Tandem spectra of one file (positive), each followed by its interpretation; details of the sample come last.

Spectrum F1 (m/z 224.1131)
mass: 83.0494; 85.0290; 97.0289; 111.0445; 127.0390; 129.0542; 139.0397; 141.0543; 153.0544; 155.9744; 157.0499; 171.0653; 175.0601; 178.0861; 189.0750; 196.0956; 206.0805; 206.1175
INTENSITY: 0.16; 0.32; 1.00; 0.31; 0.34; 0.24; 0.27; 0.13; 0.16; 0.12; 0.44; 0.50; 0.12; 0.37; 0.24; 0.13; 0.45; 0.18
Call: C8H18NO6+; most likely C8H14O6 as [M+NH4]+. No structure assigned. Estimated probability 0.96. Retention 0.9 min.
Peaks: m/z 175.0601 C7H11O5+; m/z 171.0653 C8H11O4+; m/z 157.0499 C7H9O4+; m/z 153.0544 C8H9O3+; m/z 141.0543 C7H9O3+; m/z 139.0397 C7H7O3+; m/z 129.0542 C6H9O3+; m/z 127.0390 C6H7O3+; m/z 111.0445 C6H7O2+; m/z 97.0289 C5H5O2+; m/z 85.0290 C4H5O2+; m/z 83.0494 C5H7O+

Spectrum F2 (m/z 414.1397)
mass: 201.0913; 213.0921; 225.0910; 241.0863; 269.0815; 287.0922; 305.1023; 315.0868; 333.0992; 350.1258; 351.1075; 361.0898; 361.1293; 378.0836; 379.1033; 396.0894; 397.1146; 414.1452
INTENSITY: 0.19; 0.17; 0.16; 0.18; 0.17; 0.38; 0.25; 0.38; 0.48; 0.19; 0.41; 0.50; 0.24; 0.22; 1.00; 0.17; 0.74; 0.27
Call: C18H24NO10+; most likely C18H20O10 as [M+NH4]+. No structure assigned. Estimated probability 0.97. Retention 1.1 min.
Peaks: m/z 414.1452 C18H24NO10+ precursor; m/z 397.1146 C18H21O10+; m/z 379.1033 C18H19O9+; m/z 350.1258 C17H20NO7+; m/z 333.0992 C17H17O7+; m/z 315.0868 C17H15O6+; m/z 305.1023 C16H17O6+; m/z 287.0922 C16H15O5+; m/z 269.0815 C16H13O4+; m/z 241.0863 C15H13O3+; m/z 225.0910 C15H13O2+; m/z 213.0921 C14H13O2+; m/z 201.0913 C13H13O2+

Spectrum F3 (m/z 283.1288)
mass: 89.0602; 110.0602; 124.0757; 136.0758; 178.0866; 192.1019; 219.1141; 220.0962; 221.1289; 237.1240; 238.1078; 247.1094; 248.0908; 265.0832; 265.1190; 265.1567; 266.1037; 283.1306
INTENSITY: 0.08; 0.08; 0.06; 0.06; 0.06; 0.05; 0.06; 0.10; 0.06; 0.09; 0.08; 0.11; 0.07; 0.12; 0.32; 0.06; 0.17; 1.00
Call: Ion formula C13H19N2O5+; adduct and structure open. Estimated probability 0.99. Retention 1.5 min.
Peaks: m/z 283.1306 C13H19N2O5+ precursor; m/z 266.1037 C13H16NO5+; m/z 265.1190 C13H17N2O4+; m/z 247.1094 C13H15N2O3+; m/z 238.1078 C12H16NO4+; m/z 237.1240 C12H17N2O3+; m/z 221.1289 C12H17N2O2+; m/z 219.1141 C12H15N2O2+; m/z 192.1019 C11H14NO2+; m/z 178.0866 C10H12NO2+; m/z 136.0758 C8H10NO+; m/z 124.0757 C7H10NO+; m/z 110.0602 C6H8NO+; m/z 89.0602 C4H9O2+

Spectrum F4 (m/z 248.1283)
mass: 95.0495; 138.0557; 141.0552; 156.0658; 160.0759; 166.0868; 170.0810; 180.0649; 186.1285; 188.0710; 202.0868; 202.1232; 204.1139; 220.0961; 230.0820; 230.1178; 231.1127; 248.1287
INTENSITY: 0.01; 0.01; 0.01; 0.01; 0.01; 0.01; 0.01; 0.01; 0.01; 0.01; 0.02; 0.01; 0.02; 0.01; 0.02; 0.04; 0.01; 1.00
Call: Ion formula C14H18NO3+; adduct and structure open. Estimated probability 0.98. Retention 1.0 min.
Peaks: m/z 248.1287 C14H18NO3+ precursor; m/z 230.1178 C14H16NO2+; m/z 202.1232 C13H16NO+; m/z 202.0868 C12H12NO2+; m/z 188.0710 C11H10NO2+; m/z 186.1285 C13H16N+; m/z 170.0810 C8H12NO3+; m/z 166.0868 C9H12NO2+; m/z 160.0759 C10H10NO+; m/z 156.0658 C7H10NO3+; m/z 141.0552 C7H9O3+; m/z 138.0557 C7H8NO2+; m/z 95.0495 C6H7O+

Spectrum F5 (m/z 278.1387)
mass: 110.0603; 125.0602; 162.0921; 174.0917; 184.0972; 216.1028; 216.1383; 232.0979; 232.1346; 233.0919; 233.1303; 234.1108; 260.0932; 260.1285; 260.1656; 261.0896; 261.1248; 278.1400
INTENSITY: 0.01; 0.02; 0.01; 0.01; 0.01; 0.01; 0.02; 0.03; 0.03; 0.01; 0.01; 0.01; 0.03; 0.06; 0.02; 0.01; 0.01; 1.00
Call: Ion formula C15H20NO4+; adduct and structure open. Estimated probability 0.97. Retention 1.5 min.
Peaks: m/z 278.1400 C15H20NO4+ precursor; m/z 260.1285 C15H18NO3+; m/z 232.1346 C14H18NO2+; m/z 232.0979 C13H14NO3+; m/z 216.1383 C14H18NO+; m/z 216.1028 C13H14NO2+; m/z 184.0972 C9H14NO3+; m/z 174.0917 C11H12NO+; m/z 162.0921 C10H12NO+; m/z 125.0602 C7H9O2+; m/z 110.0603 C6H8NO+

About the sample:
Source given for the study: environmental samples
Instrument: Q Exactive
Preparation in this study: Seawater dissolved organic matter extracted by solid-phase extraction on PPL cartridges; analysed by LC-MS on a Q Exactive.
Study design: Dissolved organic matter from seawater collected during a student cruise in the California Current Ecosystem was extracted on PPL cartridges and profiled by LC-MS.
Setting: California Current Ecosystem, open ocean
Material: seawater dissolved organic matter
Extract: solid-phase extraction, PPL cartridge
Data set: Student Cruise 2020 California Current Ecosystem
Keywords: DOM, Ocean, CCE
